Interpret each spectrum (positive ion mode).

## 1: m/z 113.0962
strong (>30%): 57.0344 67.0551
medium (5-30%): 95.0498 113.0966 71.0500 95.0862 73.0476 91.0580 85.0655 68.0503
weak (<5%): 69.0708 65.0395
C7H13O+; most likely C7H12O as [M+H]+. No structure assigned. Confidence 0.75. It comes off at 10.8 min.
Peaks: 113.0966: precursor | 95.0862: C7H11+ | 85.0655: C5H9O+ | 71.0500: C4H7O+ | 69.0708: C5H9+ | 67.0551: C5H7+ | 65.0395: C5H5+ | 57.0344: C3H5O+
Structure candidates for C7H12O [M+H]+, most likely first: 4-Heptenal, CCC=CCCC=O 0.07 | 1-Hepten-3-one, C=CC(=O)CCCC 0.04 | 3-ethylpenta-1,4-dien-3-ol, C=CC(O)(C=C)CC 0.04 | 1,6-Heptadien-4-ol, C=CCC(O)CC=C 0.03 | other 0.82

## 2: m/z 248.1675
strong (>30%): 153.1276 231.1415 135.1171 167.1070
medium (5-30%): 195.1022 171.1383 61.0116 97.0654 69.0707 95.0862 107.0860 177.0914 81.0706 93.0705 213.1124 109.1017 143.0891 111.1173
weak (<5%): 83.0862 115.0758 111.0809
Ion formula C12H26NO2S+; adduct and structure open. Confidence 0.98. It comes off at 10.8 min.
Peaks: 231.1415: C12H23O2S+ | 171.1383: C10H19O2+ | 153.1276: C10H17O+ | 143.0891: C8H15S+ | 135.1171: C10H15+ | 115.0758: C6H11O2+ | 111.1173: C8H15+ | 111.0809: C7H11O+ | 109.1017: C8H13+ | 107.0860: C8H11+ | 97.0654: C6H9O+ | 95.0862: C7H11+ | 93.0705: C7H9+ | 83.0862: C6H11+ | 81.0706: C6H9+ | 69.0707: C5H9+ | 61.0116: C2H5S+

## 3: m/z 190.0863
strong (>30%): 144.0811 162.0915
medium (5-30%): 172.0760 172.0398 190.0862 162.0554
Ion formula C11H12NO2+; adduct and structure open. May be an in-source fragment. Confidence 1.00. It comes off at 10.8 min.
Peaks: 190.0862: precursor | 172.0760: C11H10NO+ | 162.0915: C10H12NO+ | 162.0554: C9H8NO2+ | 144.0811: C10H10N+

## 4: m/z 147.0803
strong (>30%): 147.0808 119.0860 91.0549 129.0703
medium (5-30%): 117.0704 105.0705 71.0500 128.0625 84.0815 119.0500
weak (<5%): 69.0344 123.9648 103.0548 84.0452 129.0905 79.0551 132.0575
Ion formula C10H11O+; adduct and structure open. Class: Benzene and substituted derivatives. Confidence 1.00. It comes off at 10.8 min.
Peaks: 147.0808: precursor | 129.0703: C10H9+ | 119.0860: C9H11+ | 119.0500: C8H7O+ | 117.0704: C9H9+ | 105.0705: C8H9+ | 103.0548: C8H7+ | 91.0549: C7H7+ | 79.0551: C6H7+ | 71.0500: C4H7O+ | 69.0344: C4H5O+
Structure candidates, most likely first: 2-Methyl-3-phenyl-2-propenal, CC(C=O)=Cc1ccccc1 as [M+H]+ 0.30 | 5-(cyclopenten-1-yl)-4-hydroxycyclopent-2-en-1-one, O=C1C=CC(O)C1C1=CCCC1 as [M+H-H2O]+ 0.08 | 2-phenylbut-3-enal, C=CC(C=O)c1ccccc1 as [M+H]+ 0.05 | other 0.57

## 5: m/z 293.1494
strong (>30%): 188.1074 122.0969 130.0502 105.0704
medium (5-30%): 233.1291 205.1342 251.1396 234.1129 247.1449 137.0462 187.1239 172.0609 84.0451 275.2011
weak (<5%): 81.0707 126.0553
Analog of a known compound (CC(=O)NC(CCC(=O)O)C(=O)NCCc1ccc(O)cc1); mass difference -15.9949, -O. Likely C15H20N2O4, observed as [M+H]+. Likely change: one oxygen fewer (a deoxy form). The link is tentative. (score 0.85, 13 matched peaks). It comes off at 10.9 min.
Peaks: 251.1396: C13H19N2O3+ | 247.1449: C14H19N2O2+ | 234.1129: C13H16NO3+ | 233.1291: C13H17N2O2+ | 205.1342: C12H17N2O+ | 188.1074: C12H14NO+ | 187.1239: C12H15N2+ | 172.0609: C7H10NO4+ | 130.0502: C5H8NO3+ | 126.0553: C6H8NO2+ | 122.0969: C8H12N+ | 105.0704: C8H9+ | 84.0451: C4H6NO+

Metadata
Sample origin: Mus musculus
MS platform: Q-Exactive
Study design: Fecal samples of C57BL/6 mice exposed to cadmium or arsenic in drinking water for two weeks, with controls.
Strain: C57BL/6
Time: 2 weeks exposure
Material: feces
Method: nanoLC Q-Exactive positive DDA
Medium: drinking water
Study: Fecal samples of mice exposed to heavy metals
